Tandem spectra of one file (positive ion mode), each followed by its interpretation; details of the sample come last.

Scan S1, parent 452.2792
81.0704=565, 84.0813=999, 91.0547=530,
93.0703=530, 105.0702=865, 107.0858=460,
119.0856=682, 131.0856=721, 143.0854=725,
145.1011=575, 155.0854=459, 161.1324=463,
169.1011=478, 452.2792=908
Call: Likely formula C28H37NO4 ([M+H]+, ion C28H38NO4+). Retention time: 6.0 min.
Fragment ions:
452.2792 C28H38NO4+ precursor
169.1011 C13H13+
161.1324 C12H17+
155.0854 C12H11+
145.1011 C11H13+
143.0854 C11H11+
131.0856 C10H11+
119.0856 C9H11+
107.0858 C8H11+
105.0702 C8H9+
93.0703 C7H9+
91.0547 C7H7+
84.0813 C5H10N+
81.0704 C6H9+

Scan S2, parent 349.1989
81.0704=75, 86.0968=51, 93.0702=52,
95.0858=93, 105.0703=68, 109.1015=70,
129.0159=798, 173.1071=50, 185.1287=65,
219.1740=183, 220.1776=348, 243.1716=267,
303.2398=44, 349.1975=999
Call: Likely formula C18H30O5 ([M+Na]+, ion C18H30NaO5+). Retention time: 5.9 min.
Fragment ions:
349.1975 C18H30NaO5+ precursor
243.1716 C15H24NaO+
219.1740 C15H23O+
129.0159 C3H6NaO4+
109.1015 C8H13+
105.0703 C8H9+
95.0858 C7H11+
93.0702 C7H9+
81.0704 C6H9+

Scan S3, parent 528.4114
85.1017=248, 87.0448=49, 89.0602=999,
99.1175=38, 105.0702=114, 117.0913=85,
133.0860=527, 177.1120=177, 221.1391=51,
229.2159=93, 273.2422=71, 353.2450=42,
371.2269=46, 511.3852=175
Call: Likely formula C26H54O9 ([M+NH4]+, ion C26H58NO9+). Retention time: 6.7 min.
Possible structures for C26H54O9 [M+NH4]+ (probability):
CCCCCCCCCCOCCOCCOCCOCCOCCOCCOCCOCCO 0.46
CC(C)CCCCCCCOCCOCCOCCOCCOCCOCCOCCOCCO 0.05
other 0.49
Fragment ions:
511.3852 C26H55O9+ loss of NH3
371.2269 C16H35O9+
273.2422 C16H33O3+
229.2159 C14H29O2+
221.1391 C10H21O5+
177.1120 C8H17O4+
133.0860 C6H13O3+
117.0913 C6H13O2+
105.0702 C8H9+
89.0602 C4H9O2+
87.0448 C4H7O2+
85.1017 C6H13+

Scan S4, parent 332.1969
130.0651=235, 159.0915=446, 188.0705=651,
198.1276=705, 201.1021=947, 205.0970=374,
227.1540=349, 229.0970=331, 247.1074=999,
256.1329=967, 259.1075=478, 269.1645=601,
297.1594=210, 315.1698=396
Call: Likely formula C18H22N2O3 ([M+NH4]+, ion C18H26N3O3+). Retention time: 5.8 min.
Fragment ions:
315.1698 C18H23N2O3+ loss of NH3
297.1594 C18H21N2O2+ loss of H2O + NH3
269.1645 C17H21N2O+ loss of CH5NO2
259.1075 C14H15N2O3+ loss of C4H11N
256.1329 C16H18NO2+ loss of C2H8N2O
247.1074 C13H15N2O3+ loss of C5H11N
229.0970 C13H13N2O2+
227.1540 C15H19N2+
205.0970 C11H13N2O2+
201.1021 C12H13N2O+
198.1276 C14H16N+
188.0705 C11H10NO2+
159.0915 C10H11N2+
130.0651 C9H8N+

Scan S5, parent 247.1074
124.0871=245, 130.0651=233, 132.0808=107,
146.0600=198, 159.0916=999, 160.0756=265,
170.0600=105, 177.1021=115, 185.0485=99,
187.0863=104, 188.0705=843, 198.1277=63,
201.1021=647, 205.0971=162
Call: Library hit: N-Acetyltryptophan; C13H14N2O3; [M+H]+; CC(=O)NC(Cc1c[nH]c2ccccc12)C(=O)O. Possibly an in-source product of S4. Retention time: 5.8 min.
Fragment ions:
205.0971 C11H13N2O2+ loss of C2H2O
201.1021 C12H13N2O+ loss of CH2O2
188.0705 C11H10NO2+ from *C(Cc1c[nH]c2ccccc12)C(=O)O
187.0863 C11H11N2O+ loss of C2H4O2
170.0600 C11H8NO+ loss of C2H7NO2
160.0756 C10H10NO+ loss of C3H5NO2
159.0916 C10H11N2+ tryptophan immonium
146.0600 C9H8NO+
132.0808 C9H10N+ from *Cc1c[nH]c2ccccc12
130.0651 C9H8N+ indolylmethyl (quinolinium)

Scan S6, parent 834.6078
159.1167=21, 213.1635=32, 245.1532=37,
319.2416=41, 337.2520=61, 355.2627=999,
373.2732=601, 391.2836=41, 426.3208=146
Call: Ion formula C48H84NO10+; adduct and structure open. Retention time: 6.0 min.
Fragment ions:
426.3208 C24H44NO5+
391.2836 C24H39O4+
373.2732 C24H37O3+
355.2627 C24H35O2+
337.2520 C24H33O+
319.2416 C24H31+

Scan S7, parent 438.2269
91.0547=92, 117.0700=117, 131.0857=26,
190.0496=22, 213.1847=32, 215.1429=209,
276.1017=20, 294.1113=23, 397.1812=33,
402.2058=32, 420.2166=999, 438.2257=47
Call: Best ion formula, uncertain: C26H32NO5+. Retention time: 6.5 min.
Fragment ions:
438.2257 C26H32NO5+ precursor
420.2166 C26H30NO4+ loss of H2O
215.1429 C15H19O+
117.0700 C9H9+
91.0547 C7H7+

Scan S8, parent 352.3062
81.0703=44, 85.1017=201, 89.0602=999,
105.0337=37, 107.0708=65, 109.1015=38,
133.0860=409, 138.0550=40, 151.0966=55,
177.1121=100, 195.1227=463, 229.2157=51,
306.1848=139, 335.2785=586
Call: Likely formula C18H38O5 ([M+NH4]+, ion C18H42NO5+). Retention time: 6.7 min.
Possible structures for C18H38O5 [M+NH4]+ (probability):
2-[2-[2-(2-decoxyethoxy)ethoxy]ethoxy]ethanol, CCCCCCCCCCOCCOCCOCCOCCO 0.37
2-[2-[2-[2-(8-methylnonoxy)ethoxy]ethoxy]ethoxy]ethanol, CC(C)CCCCCCCOCCOCCOCCOCCO 0.05
other 0.58
Fragment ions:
335.2785 C18H39O5+ loss of NH3
195.1227 C8H19O5+
151.0966 C6H15O4+
107.0708 C4H11O3+
85.1017 C6H13+
81.0703 C6H9+

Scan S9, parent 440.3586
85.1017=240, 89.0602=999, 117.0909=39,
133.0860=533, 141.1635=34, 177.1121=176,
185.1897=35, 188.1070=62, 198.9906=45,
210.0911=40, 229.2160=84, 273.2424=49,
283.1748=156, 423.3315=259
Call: Likely formula C22H46O7 ([M+NH4]+, ion C22H50NO7+). Retention time: 6.7 min.
Possible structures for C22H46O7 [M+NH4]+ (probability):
CCCCCCCCCCOCCOCCOCCOCCOCCOCCO 0.45
CC(C)CCCCCCCOCCOCCOCCOCCOCCOCCO 0.06
other 0.49
Fragment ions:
423.3315 C22H47O7+ loss of NH3
283.1748 C12H27O7+
229.2160 C14H29O2+
177.1121 C8H17O4+
133.0860 C6H13O3+
89.0602 C4H9O2+
85.1017 C6H13+

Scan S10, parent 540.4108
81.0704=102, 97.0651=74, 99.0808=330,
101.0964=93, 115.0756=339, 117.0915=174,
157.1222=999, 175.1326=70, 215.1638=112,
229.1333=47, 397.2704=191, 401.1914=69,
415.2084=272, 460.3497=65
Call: Likely formula C27H54O9 ([M+NH4]+, ion C27H58NO9+). Retention time: 6.5 min.
Possible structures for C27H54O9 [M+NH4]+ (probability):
C=CCOCC(C)OCC(C)OCC(C)OCC(C)OCC(C)OCC(C)OCC(C)OCC(C)O (in silico) 0.20
other 0.80
Fragment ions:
215.1638 C12H23O3+
175.1326 C9H19O3+
157.1222 C9H17O2+
117.0915 C6H13O2+
115.0756 C6H11O2+
101.0964 C6H13O+
99.0808 C6H11O+
97.0651 C6H9O+
81.0704 C6H9+

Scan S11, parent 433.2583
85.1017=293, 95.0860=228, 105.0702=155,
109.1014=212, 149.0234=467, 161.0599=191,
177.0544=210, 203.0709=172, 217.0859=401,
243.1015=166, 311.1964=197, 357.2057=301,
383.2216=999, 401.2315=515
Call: Best ion formula, uncertain: C25H37O6+. Retention time: 6.6 min.
Fragment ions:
401.2315 C24H33O5+ loss of CH4O
383.2216 C24H31O4+ loss of CH6O2
357.2057 C22H29O4+ loss of C3H8O2
243.1015 C15H15O3+
217.0859 C13H13O3+
203.0709 C12H11O3+
177.0544 C10H9O3+
161.0599 C10H9O2+
149.0234 C8H5O3+
109.1014 C8H13+
105.0702 C8H9+
95.0860 C7H11+
85.1017 C6H13+

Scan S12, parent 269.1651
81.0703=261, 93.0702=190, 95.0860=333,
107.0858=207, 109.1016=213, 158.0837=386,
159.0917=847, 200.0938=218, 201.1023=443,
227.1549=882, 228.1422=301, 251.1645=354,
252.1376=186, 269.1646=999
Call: Best ion formula, uncertain: C17H21N2O+. Retention time: 5.8 min.
Fragment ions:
269.1646 C17H21N2O+ precursor
252.1376 C17H18NO+ loss of NH3
227.1549 C15H19N2+ loss of C2H2O
201.1023 C12H13N2O+ loss of C5H8
200.0938 C12H12N2O+•
159.0917 C10H11N2+
158.0837 C10H10N2+•
109.1016 C8H13+
107.0858 C8H11+
95.0860 C7H11+
93.0702 C7H9+
81.0703 C6H9+

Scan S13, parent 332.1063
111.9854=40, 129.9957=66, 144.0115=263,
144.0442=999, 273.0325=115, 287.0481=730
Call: Likely formula C16H17N3O3S ([M+H]+, ion C16H18N3O3S+). Retention time: 6.1 min.
Fragment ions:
287.0481 C14H11N2O3S+ loss of C2H7N
273.0325 C13H9N2O3S+ loss of C3H9N
144.0442 C9H6NO+
144.0115 C5H6NO2S+
129.9957 C4H4NO2S+
111.9854 C4H2NOS+

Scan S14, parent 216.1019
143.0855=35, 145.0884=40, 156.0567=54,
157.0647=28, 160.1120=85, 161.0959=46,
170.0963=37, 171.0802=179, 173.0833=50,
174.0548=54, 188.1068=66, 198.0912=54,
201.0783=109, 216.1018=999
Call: Ion formula C13H14NO2+; adduct and structure open. Retention time: 6.0 min.
Fragment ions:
216.1018 C13H14NO2+ precursor
201.0783 C12H11NO2+•
198.0912 C13H12NO+ loss of H2O
188.1068 C12H14NO+ loss of CO
174.0548 C10H8NO2+ loss of C3H6
171.0802 C12H11O+ loss of CH3NO
170.0963 C12H12N+ loss of CH2O2
161.0959 C11H13O+ loss of C2HNO
160.1120 C11H14N+ loss of C2O2
157.0647 C11H9O+ loss of C2H5NO
156.0567 C11H8O+•
145.0884 C10H11N+•
143.0855 C11H11+ loss of C2H3NO2

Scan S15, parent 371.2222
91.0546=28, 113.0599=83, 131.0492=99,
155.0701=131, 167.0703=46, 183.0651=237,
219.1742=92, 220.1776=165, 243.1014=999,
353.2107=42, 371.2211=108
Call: Best ion formula, uncertain: C23H31O4+. Retention time: 6.8 min.
Fragment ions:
371.2211 C23H31O4+ precursor
353.2107 C23H29O3+ loss of H2O
243.1014 C15H15O3+
219.1742 C15H23O+
183.0651 C9H11O4+
167.0703 C9H11O3+
155.0701 C8H11O3+
131.0492 C9H7O+
113.0599 C6H9O2+

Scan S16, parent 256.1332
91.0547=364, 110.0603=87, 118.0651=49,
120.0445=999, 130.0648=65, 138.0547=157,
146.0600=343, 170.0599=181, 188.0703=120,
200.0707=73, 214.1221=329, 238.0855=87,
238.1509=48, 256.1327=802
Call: Ion formula C16H18NO2+; adduct and structure open. Retention time: 5.8 min.
Fragment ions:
256.1327 C16H18NO2+ precursor
214.1221 C14H16NO+ loss of C2H2O
200.0707 C12H10NO2+ loss of C4H8
188.0703 C11H10NO2+ loss of C5H8
170.0599 C11H8NO+ loss of C5H10O
146.0600 C9H8NO+
138.0547 C7H8NO2+
130.0648 C9H8N+
120.0445 C7H6NO+
118.0651 C8H8N+
110.0603 C6H8NO+
91.0547 C7H7+

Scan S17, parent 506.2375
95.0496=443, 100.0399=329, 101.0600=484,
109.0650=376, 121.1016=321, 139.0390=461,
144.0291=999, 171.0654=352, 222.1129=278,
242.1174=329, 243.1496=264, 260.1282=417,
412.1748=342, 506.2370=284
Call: Likely formula C26H35NO9 ([M+H]+, ion C26H36NO9+). Retention time: 6.1 min.
Fragment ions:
506.2370 C26H36NO9+ precursor
412.1748 C23H26NO6+ loss of C3H10O3
260.1282 C15H18NO3+
242.1174 C15H16NO2+
222.1129 C12H16NO3+
171.0654 C8H11O4+
144.0291 C5H6NO4+
139.0390 C7H7O3+
121.1016 C9H13+
109.0650 C7H9O+
101.0600 C5H9O2+
100.0399 C4H6NO2+
95.0496 C6H7O+

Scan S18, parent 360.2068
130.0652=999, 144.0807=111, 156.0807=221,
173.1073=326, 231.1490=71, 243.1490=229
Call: Likely formula C23H25N3O ([M+H]+, ion C23H26N3O+). Retention time: 6.3 min.
Fragment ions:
243.1490 C15H19N2O+
231.1490 C14H19N2O+
173.1073 C11H13N2+
156.0807 C11H10N+
144.0807 C10H10N+
130.0652 C9H8N+

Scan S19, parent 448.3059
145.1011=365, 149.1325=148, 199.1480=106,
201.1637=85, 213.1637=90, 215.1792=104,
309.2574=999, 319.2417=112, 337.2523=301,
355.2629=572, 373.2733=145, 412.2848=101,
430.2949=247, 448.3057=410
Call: Ion formula C26H42NO5+; adduct and structure open. Retention time: 5.9 min.
Fragment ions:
448.3057 C26H42NO5+ precursor
430.2949 C26H40NO4+ loss of H2O
412.2848 C26H38NO3+ loss of 2 H2O
373.2733 C24H37O3+ loss of C2H5NO2
355.2629 C24H35O2+ loss of C2H7NO3
337.2523 C24H33O+
319.2417 C24H31+
309.2574 C23H33+
215.1792 C16H23+
213.1637 C16H21+
201.1637 C15H21+
199.1480 C15H19+
149.1325 C11H17+
145.1011 C11H13+

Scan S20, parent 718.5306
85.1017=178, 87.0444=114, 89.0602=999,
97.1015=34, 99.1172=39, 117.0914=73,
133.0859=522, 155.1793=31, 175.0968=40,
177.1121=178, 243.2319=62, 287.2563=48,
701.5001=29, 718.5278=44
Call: Likely formula C35H72O13 ([M+NH4]+, ion C35H76NO13+). Retention time: 6.8 min.
Possible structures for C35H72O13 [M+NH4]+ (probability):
CCCCCCCCCCCOCCOCCOCCOCCOCCOCCOCCOCCOCCOCCOCCOCCO 0.48
other 0.52
Fragment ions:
718.5278 C35H76NO13+ precursor
243.2319 C15H31O2+
177.1121 C8H17O4+
133.0859 C6H13O3+
117.0914 C6H13O2+
89.0602 C4H9O2+
87.0444 C4H7O2+
85.1017 C6H13+

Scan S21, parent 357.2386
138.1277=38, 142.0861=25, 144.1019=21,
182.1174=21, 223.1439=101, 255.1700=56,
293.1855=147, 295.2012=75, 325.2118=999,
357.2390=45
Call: Likely formula C18H32N2O5 ([M+H]+, ion C18H33N2O5+). Retention time: 6.5 min.
Fragment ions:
357.2390 C18H33N2O5+ precursor
325.2118 C17H29N2O4+ loss of CH4O
295.2012 C16H27N2O3+ loss of C2H6O2
293.1855 C16H25N2O3+ loss of C2H8O2
255.1700 C13H23N2O3+
223.1439 C12H19N2O2+

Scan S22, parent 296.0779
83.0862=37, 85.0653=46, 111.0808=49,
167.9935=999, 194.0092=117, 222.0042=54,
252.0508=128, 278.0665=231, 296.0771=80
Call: Likely formula C14H17NO2S2 ([M+H]+, ion C14H18NO2S2+). Retention time: 6.3 min.
Possible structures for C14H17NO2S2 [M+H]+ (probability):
O=C(O)CCCCCCSc1nc2ccccc2s1 (in silico) 0.23
other 0.77
Fragment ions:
296.0771 C14H18NO2S2+ precursor
278.0665 C14H16NOS2+ loss of H2O
252.0508 C12H14NOS2+ loss of C2H4O
222.0042 C10H8NOS2+ loss of C4H10O
194.0092 C9H8NS2+
167.9935 C7H6NS2+
111.0808 C7H11O+
85.0653 C5H9O+

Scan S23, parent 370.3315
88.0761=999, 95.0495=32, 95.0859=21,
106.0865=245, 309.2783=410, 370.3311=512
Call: [M+H]+ of FA 18:1 amide of diethanolamine, C22H43NO3. Retention time: 6.3 min.
Fragment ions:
370.3311 C22H44NO3+ precursor
309.2783 C20H37O2+ loss of C2H7NO
106.0865 C4H12NO2+
88.0761 C4H10NO+

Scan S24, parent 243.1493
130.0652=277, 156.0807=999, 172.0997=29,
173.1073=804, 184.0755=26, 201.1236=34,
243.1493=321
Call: Ion formula C15H19N2O+; adduct and structure open. Retention time: 6.3 min.
Fragment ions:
243.1493 C15H19N2O+ precursor
173.1073 C11H13N2+ loss of C4H6O
156.0807 C11H10N+ loss of C4H9NO
130.0652 C9H8N+

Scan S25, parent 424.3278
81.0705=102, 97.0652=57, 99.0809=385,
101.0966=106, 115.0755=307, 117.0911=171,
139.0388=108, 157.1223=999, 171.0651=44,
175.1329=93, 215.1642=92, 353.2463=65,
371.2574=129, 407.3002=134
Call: Likely formula C21H42O7 ([M+NH4]+, ion C21H46NO7+). Retention time: 6.1 min.
Possible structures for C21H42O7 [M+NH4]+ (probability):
C=CCOCC(C)OCC(C)OCC(C)OCC(C)OCC(C)OCC(C)O 0.41
other 0.59
Fragment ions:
407.3002 C21H43O7+ loss of NH3
215.1642 C12H23O3+
175.1329 C9H19O3+
171.0651 C8H11O4+
157.1223 C9H17O2+
139.0388 C7H7O3+
117.0911 C6H13O2+
115.0755 C6H11O2+
101.0966 C6H13O+
99.0809 C6H11O+
97.0652 C6H9O+
81.0705 C6H9+

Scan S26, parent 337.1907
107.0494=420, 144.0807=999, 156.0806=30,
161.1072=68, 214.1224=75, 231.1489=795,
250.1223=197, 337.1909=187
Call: Ion formula C21H25N2O2+; adduct and structure open. Likely class: Indoles and derivatives. Retention time: 6.0 min.
Fragment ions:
337.1909 C21H25N2O2+ precursor
250.1223 C17H16NO+ loss of C4H9NO
231.1489 C14H19N2O+
214.1224 C14H16NO+
161.1072 C10H13N2+
144.0807 C10H10N+
107.0494 C7H7O+

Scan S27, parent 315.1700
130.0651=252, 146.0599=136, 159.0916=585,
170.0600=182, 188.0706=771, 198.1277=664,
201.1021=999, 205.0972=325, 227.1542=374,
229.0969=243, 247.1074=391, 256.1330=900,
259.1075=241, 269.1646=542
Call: Likely formula C18H22N2O3 ([M+H]+, ion C18H23N2O3+). Retention time: 5.9 min.
Possible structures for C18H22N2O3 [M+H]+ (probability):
Ac-r-N-DMAT, C=CC(C)(C)n1cc(CC(NC(C)=O)C(=O)O)c2ccccc21 0.27
other 0.73
Fragment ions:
269.1646 C17H21N2O+ loss of CH2O2
259.1075 C14H15N2O3+ loss of C4H8
256.1330 C16H18NO2+ loss of C2H5NO
247.1074 C13H15N2O3+ loss of C5H8
229.0969 C13H13N2O2+ loss of C5H10O
227.1542 C15H19N2+ loss of C3H4O3
205.0972 C11H13N2O2+
201.1021 C12H13N2O+
198.1277 C14H16N+
188.0706 C11H10NO2+
170.0600 C11H8NO+
159.0916 C10H11N2+
146.0599 C9H8NO+
130.0651 C9H8N+

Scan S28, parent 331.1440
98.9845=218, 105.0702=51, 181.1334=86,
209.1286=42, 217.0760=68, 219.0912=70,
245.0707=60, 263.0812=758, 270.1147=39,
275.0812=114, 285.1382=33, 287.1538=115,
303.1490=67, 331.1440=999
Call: Likely formula C21H18N2O2 ([M+H]+, ion C21H19N2O2+). Retention time: 6.0 min.
Fragment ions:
331.1440 C21H19N2O2+ precursor
303.1490 C20H19N2O+ loss of CO
287.1538 C20H19N2+ loss of CO2
285.1382 C20H17N2+ loss of CH2O2
275.0812 C17H11N2O2+ loss of C4H8
263.0812 C16H11N2O2+ loss of C5H8
245.0707 C16H9N2O+ loss of C5H10O
219.0912 C15H11N2+
217.0760 C15H9N2+
105.0702 C8H9+

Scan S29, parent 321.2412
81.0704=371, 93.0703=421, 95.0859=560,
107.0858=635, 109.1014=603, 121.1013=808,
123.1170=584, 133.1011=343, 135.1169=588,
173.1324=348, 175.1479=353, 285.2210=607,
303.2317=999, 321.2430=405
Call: Likely formula C20H32O3 ([M+H]+, ion C20H33O3+). Retention time: 6.8 min.
Fragment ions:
321.2430 C20H33O3+ precursor
303.2317 C20H31O2+ loss of H2O
285.2210 C20H29O+ loss of 2 H2O
175.1479 C13H19+
173.1324 C13H17+
135.1169 C10H15+
133.1011 C10H13+
123.1170 C9H15+
121.1013 C9H13+
109.1014 C8H13+
107.0858 C8H11+
95.0859 C7H11+
93.0703 C7H9+
81.0704 C6H9+

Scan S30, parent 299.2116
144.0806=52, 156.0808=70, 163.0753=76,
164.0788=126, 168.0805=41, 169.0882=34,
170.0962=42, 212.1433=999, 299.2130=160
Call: Likely formula C19H26N2O ([M+H]+, ion C19H27N2O+). Retention time: 6.5 min.
Possible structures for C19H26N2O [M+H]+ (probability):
CCCC(=O)N1CCc2c([nH]c3ccccc23)C1CC(C)C 0.19
CCCC=Cc1[nH]c2ccccc2c1CCNC(=O)CCC (in silico) 0.03
other 0.78
Fragment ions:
299.2130 C19H27N2O+ precursor
212.1433 C15H18N+ loss of C4H9NO
170.0962 C12H12N+
168.0805 C12H10N+
156.0808 C11H10N+
144.0806 C10H10N+

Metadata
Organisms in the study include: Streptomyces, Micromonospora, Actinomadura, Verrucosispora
Mass spectrometer: Q Exactive
Preparation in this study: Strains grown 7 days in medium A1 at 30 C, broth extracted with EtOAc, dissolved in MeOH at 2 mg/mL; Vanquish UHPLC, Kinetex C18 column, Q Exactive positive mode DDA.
Strain: PTE-025
Medium: medium A1
Method: Q Exactive, C18, positive mode
Material: bacterial culture crude extract
Time: 7 days
Extract: ethyl acetate
Data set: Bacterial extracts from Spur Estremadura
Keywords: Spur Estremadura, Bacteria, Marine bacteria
